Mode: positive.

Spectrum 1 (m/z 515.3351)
301.753 3
347.209 3
357.280 6 C24H37O2+
370.318 3
375.728 5
377.292 100 C20H41O6+
430.085 3
441.293 3
454.888 3
456.680 5
457.412 13
459.369 6
496.723 15
500.504 3
Which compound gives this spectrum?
Composition C26H47N2O8+; not identified further. Another ion of the same compound would help confirm this. It comes off at 281 s.

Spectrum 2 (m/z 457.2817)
101.060 30 C5H9O2+
101.097 4 C6H13O+
111.044 81 C6H7O2+
129.055 100 C6H9O3+
141.092 19 C8H13O2+
147.066 29 C6H11O4+
147.117 5 C11H15+
175.113 4 C12H15O+
193.123 12 C12H17O2+
211.134 91 C12H19O3+
229.144 52 C12H21O4+
329.234 4
339.181 9 C18H27O6+
439.270 4 C24H39O7+ loss of H2O
Which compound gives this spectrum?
Ion formula probably C24H41O8+. It comes off at 295 s.

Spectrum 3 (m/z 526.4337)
97.102 5 C7H13+
99.117 3
111.117 4
117.092 6 C6H13O2+
133.087 100
177.113 30
183.212 3
221.140 4
239.151 4
271.264 5 C17H35O2+
327.202 8
465.256 5
483.262 10
509.402 3
Annotation?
Likely formula C27H56O8 ([M+NH4]+, ion C27H60NO8+). Class: Organooxygen compounds. It comes off at 491 s.
Structure candidates for C27H56O8 [M+NH4]+, most likely first: CCCCCCCCCCCCCOCCOCCOCCOCCOCCOCCOCCO (0.23); CC(C)CCCCCCCCCCOCCOCCOCCOCCOCCOCCOCCO (0.15); none of these (0.62)

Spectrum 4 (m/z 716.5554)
97.102 7 C7H13+
100.012 5
117.092 15 C6H13O2+
125.133 7 C9H17+
130.969 4
133.087 100 C6H13O3+
166.923 5
177.113 30 C8H17O4+
309.717 4
357.880 4
360.210 4
559.894 5
569.997 4
687.354 4
Best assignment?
Likely formula C36H74O12 ([M+NH4]+, ion C36H78NO12+). Class: Organooxygen compounds. It comes off at 505 s.
Structure candidates for C36H74O12 [M+NH4]+, most likely first: CCCCCCCCCCCCCCOCCOCCOCCOCCOCCOCCOCCOCCOCCOCCOCCO (0.52); none of these (0.48)

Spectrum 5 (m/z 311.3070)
101.108 6 C5H13N2+
242.250 5 C15H32NO+ loss of C4H7N
268.265 82 C17H34NO+ loss of C2H5N
282.281 100 C18H36NO+ loss of CH3N
311.308 60 C19H39N2O+ (precursor)
What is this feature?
Likely formula C19H38N2O ([M+H]+, ion C19H39N2O+). It comes off at 524 s.

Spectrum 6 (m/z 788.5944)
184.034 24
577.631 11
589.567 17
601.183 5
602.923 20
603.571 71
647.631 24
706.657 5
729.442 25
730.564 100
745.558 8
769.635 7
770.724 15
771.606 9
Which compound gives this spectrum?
No annotation. It comes off at 1015 s.

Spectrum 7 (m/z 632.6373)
252.270 13 C17H34N+
253.273 4
264.270 100 C18H34N+
265.273 37
266.277 5
282.281 26 C18H36NO+
283.284 9
613.615 3
614.625 4
632.638 5 C42H82NO2+ (precursor)
What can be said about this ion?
Composition C42H82NO2+; not identified further. Class: Sphingolipids. It comes off at 1476 s.

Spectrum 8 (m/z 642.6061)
284.274 3
312.376 11
313.276 35 C19H37O3+
313.918 2
341.365 44
356.300 4
369.370 40
584.691 2
607.571 100 C39H75O4+ loss of H2O + NH3
624.518 8
625.552 16
Which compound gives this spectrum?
Likely formula C39H76O5 ([M+NH4]+, ion C39H80NO5+). Class: Glycerolipids. It comes off at 1513 s.

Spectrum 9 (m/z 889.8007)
339.263 18
341.706 12
566.649 14
568.571 12 C39H72N2+•
603.675 34
605.548 25 C34H73N2O6+
633.644 100
634.686 44
661.666 24 C43H85N2O2+
829.792 76 C54H103NO4+•
830.650 11
870.811 21
871.801 22
872.886 26
Annotation?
Composition C55H105N2O6+; not identified further. Another ion of the same compound would help confirm this. It comes off at 1672 s.

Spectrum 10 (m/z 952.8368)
313.238 5 C18H33O4+
341.341 2
369.364 2
577.569 11
605.569 32 C43H73O+
625.542 8 C38H73O6+
631.587 9
651.578 25
653.600 30
679.606 14 C46H79O3+
894.836 3
917.855 5
935.810 100 C61H107O6+ loss of NH3
936.579 2
What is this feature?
Composition C61H110NO6+; not identified further. Class: Glycerolipids. It comes off at 1687 s.

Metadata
Species: Homo sapiens
Mass spectrometer: LTQ Orbitrap Velos
Study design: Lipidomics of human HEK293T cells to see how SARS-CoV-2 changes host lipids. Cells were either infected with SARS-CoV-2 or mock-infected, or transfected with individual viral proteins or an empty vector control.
Strain: HEK293T
Material: cells
Time: 48 h
Treatment: viral protein NSP7 plasmid
Project: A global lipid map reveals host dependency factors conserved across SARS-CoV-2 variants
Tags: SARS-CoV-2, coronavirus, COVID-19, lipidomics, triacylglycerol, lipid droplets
